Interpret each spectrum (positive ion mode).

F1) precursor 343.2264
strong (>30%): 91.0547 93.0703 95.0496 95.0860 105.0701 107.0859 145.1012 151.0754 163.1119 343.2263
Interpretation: Ion formula C22H31O3+; adduct and structure open. Energy setting: 27.5.

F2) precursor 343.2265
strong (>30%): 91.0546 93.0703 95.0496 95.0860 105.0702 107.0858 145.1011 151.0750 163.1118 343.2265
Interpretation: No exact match. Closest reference: Tibolone, C#CC1(O)CCC2C3C(C)CC4=C(CCC(=O)C4)C3CCC21C ([M+H]+ 313.2162), shifted by +30.0106 (+CH2O). That gives C22H30O3 ([M+H]+). The scaffold is a hypothesis. Energy setting: 27.5.

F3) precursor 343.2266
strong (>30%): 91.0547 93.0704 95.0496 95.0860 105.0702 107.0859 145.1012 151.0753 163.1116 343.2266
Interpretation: Ion formula C22H31O3+; adduct and structure open. Energy setting: 27.5.

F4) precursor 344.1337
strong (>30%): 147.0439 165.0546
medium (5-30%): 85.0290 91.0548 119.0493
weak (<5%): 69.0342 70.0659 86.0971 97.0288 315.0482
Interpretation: C15H22NO8+; most likely C15H18O8 as [M+NH4]+. No structure assigned. Likely class: Organooxygen compounds. Energy setting: 27.5.

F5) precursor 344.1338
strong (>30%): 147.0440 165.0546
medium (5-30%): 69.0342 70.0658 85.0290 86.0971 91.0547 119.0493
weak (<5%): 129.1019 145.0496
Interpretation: Ion formula C15H22NO8+; adduct and structure open. Likely class: Organooxygen compounds. Energy setting: 27.5.

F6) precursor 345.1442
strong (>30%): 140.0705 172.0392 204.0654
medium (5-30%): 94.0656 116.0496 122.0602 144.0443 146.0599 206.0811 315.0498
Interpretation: Level 4: C18H20N2O5 | [M+H]+. Energy setting: 27.5.

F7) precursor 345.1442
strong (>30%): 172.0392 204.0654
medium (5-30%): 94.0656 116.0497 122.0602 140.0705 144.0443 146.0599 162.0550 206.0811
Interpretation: Best formula C18H20N2O5 as [M+H]+; not identified further. Energy setting: 27.5.

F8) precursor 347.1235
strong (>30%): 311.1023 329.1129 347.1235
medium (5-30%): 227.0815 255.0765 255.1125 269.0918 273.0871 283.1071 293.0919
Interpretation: C17H19N2O6+; most likely C17H18N2O6 as [M+H]+. No structure assigned. Energy setting: 27.5.
Candidates for C17H18N2O6 [M+H]+, with the chance of each: O=Cc1cc(CCC(=O)O)c(Cc2[nH]c(C=O)cc2CCC(=O)O)[nH]1: 0.20; none of these: 0.80

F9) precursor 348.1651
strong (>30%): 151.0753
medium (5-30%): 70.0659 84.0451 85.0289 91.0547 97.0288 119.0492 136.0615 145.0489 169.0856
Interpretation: Ion formula C15H26NO8+; adduct and structure open. Likely class: Organooxygen compounds. Energy setting: 27.5.

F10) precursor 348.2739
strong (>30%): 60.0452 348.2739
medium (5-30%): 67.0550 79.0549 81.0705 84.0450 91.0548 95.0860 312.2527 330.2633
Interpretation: C18H38NO5+; most likely C18H37NO5 as [M+H]+. No structure assigned. Energy setting: 27.5.

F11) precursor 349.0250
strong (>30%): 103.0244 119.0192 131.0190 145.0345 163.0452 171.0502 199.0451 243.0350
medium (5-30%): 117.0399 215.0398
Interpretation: No confident match or formula. Energy setting: 27.5.

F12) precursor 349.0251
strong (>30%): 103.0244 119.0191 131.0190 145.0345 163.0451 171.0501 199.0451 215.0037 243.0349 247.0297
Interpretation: No annotation. Energy setting: 27.5.

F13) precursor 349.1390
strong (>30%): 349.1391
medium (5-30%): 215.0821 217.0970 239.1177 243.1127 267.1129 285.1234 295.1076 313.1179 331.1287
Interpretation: C17H21N2O6+; most likely C17H20N2O6 as [M+H]+. No structure assigned. Energy setting: 27.5.

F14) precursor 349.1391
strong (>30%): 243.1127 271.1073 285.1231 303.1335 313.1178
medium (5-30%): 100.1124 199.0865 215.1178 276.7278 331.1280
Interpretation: C17H21N2O6+; most likely C17H20N2O6 as [M+H]+. No structure assigned. Energy setting: 27.5.

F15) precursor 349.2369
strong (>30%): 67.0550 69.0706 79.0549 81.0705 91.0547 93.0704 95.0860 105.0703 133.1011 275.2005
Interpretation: Ion formula C21H33O4+; adduct and structure open. Energy setting: 27.5.
Candidates for C21H34O5 [M+H-H2O]+, with the chance of each: CCC=CCC1C(=O)C=CC1CCCCCCCC(=O)OCC(O)CO: 0.38; none of these: 0.62

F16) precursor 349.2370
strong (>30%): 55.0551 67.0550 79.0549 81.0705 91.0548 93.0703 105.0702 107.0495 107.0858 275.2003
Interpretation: Ion formula C21H33O4+; adduct and structure open. Energy setting: 27.5.
Candidates for C21H34O5 [M+H-H2O]+, with the chance of each: CCC=CCC1C(=O)C=CC1CCCCCCCC(=O)OCC(O)CO: 0.38; none of these: 0.62

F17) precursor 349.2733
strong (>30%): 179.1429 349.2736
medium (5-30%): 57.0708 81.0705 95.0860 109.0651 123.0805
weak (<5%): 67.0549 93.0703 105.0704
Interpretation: Ion formula C22H37O3+; adduct and structure open. Likely class: Fatty Acyls. Energy setting: 27.5.

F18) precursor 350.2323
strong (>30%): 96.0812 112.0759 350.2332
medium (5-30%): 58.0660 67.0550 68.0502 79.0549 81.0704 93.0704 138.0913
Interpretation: Ion formula C20H32NO4+; adduct and structure open. Energy setting: 27.5.

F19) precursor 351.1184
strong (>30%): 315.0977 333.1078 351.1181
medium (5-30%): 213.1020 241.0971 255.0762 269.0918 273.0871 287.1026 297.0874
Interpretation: C16H19N2O7+; most likely C16H18N2O7 as [M+H]+. No structure assigned. Energy setting: 27.5.

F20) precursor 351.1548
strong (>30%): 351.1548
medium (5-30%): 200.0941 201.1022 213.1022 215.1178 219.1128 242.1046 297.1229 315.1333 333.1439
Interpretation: C17H23N2O6+; most likely C17H22N2O6 as [M+H]+. No structure assigned. Energy setting: 27.5.

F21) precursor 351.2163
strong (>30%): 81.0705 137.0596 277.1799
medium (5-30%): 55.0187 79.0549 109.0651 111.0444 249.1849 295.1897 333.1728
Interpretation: Ion formula C20H31O5+; adduct and structure open. Energy setting: 27.5.

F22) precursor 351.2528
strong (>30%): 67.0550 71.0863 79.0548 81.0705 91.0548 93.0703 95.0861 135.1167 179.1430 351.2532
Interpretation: Ion formula C21H35O4+; adduct and structure open. Energy setting: 27.5.

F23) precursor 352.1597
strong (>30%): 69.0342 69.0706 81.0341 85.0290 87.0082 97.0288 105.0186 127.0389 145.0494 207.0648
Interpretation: C14H26NO9+; most likely C14H22O9 as [M+NH4]+. No structure assigned. Energy setting: 27.5.
Candidates for C14H22O9 [M+NH4]+, with the chance of each: CC(C)=CCOC1OC(COC(=O)CC(=O)O)C(O)C(O)C1O (in silico): 0.10; C=CC(C)(C)OC1OC(COC(=O)CC(=O)O)C(O)C(O)C1O (in silico): 0.04; none of these: 0.86

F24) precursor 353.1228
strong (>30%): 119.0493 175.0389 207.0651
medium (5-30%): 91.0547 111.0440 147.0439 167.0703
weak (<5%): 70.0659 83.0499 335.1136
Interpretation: Ion formula C17H21O8+; adduct and structure open. Likely class: Cinnamic acids and derivatives. Energy setting: 27.5.

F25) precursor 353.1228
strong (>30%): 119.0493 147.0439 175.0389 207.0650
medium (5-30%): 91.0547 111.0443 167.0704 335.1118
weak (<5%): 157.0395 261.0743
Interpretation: Ion formula C17H21O8+; adduct and structure open. Likely class: Cinnamic acids and derivatives. Energy setting: 27.5.

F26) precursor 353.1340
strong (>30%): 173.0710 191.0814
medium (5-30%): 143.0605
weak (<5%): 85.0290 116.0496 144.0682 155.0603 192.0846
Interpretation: Tentative composition C16H21N2O7+. Energy setting: 27.5.

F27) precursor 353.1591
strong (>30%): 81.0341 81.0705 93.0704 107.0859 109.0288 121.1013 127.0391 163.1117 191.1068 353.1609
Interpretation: C18H25O7+; most likely C18H24O7 as [M+H]+. No structure assigned. Energy setting: 27.5.

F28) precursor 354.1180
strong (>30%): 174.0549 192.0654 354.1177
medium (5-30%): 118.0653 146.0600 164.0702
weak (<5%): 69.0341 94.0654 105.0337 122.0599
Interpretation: Ion formula C16H20NO8+; adduct and structure open. Energy setting: 27.5.

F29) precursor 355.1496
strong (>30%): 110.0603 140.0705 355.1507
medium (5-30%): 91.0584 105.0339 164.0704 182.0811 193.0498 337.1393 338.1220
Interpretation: Tentative composition C16H23N2O7+. Energy setting: 27.5.

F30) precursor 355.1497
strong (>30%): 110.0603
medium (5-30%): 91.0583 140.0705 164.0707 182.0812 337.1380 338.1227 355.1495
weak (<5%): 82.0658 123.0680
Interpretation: Tentative composition C16H23N2O7+. Energy setting: 27.5.

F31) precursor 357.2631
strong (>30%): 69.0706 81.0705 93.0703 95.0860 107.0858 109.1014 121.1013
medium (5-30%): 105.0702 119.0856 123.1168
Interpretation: C20H37O5+; most likely C20H36O5 as [M+H]+. No structure assigned. Energy setting: 27.5.

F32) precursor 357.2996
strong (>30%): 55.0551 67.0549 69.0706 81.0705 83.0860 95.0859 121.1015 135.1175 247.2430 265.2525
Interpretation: MG 18:1, C21H40O4, [M+H]+ (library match). (monoacylglycerol). Energy setting: 27.5.

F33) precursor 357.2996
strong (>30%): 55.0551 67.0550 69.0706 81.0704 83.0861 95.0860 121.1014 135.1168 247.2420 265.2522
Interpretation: Lipid MG 18:1 (C21H40O4, [M+H]+), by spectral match. Belongs to monoacylglycerol. Energy setting: 27.5.

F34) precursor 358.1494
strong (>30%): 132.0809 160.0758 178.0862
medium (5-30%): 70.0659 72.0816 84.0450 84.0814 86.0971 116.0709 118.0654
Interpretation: C16H24NO8+; most likely C16H23NO8 as [M+H]+. No structure assigned. Energy setting: 27.5.

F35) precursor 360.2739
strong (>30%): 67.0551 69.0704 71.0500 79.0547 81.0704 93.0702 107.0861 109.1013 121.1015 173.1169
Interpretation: C19H38NO5+; most likely C19H34O5 as [M+NH4]+. No structure assigned. Likely class: Fatty Acyls. Energy setting: 27.5.

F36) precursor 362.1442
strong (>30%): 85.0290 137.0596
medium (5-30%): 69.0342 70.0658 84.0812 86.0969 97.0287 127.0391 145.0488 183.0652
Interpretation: Ion formula C15H24NO9+; adduct and structure open. Energy setting: 27.5.

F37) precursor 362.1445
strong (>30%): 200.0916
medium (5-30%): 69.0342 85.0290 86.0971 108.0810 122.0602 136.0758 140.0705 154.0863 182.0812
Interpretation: Ion formula C15H24NO9+; adduct and structure open. Energy setting: 27.5.

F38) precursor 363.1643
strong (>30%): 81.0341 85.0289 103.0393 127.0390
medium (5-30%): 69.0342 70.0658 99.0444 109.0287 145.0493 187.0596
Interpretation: Ion formula C16H27O9+; adduct and structure open. Energy setting: 27.5.

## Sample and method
Source given for the study: Opuntia dillenii
Acquired on: Q Exactive
Study: Reference metabolome of Opuntia dillenii, several tissues, redundant spectra removed
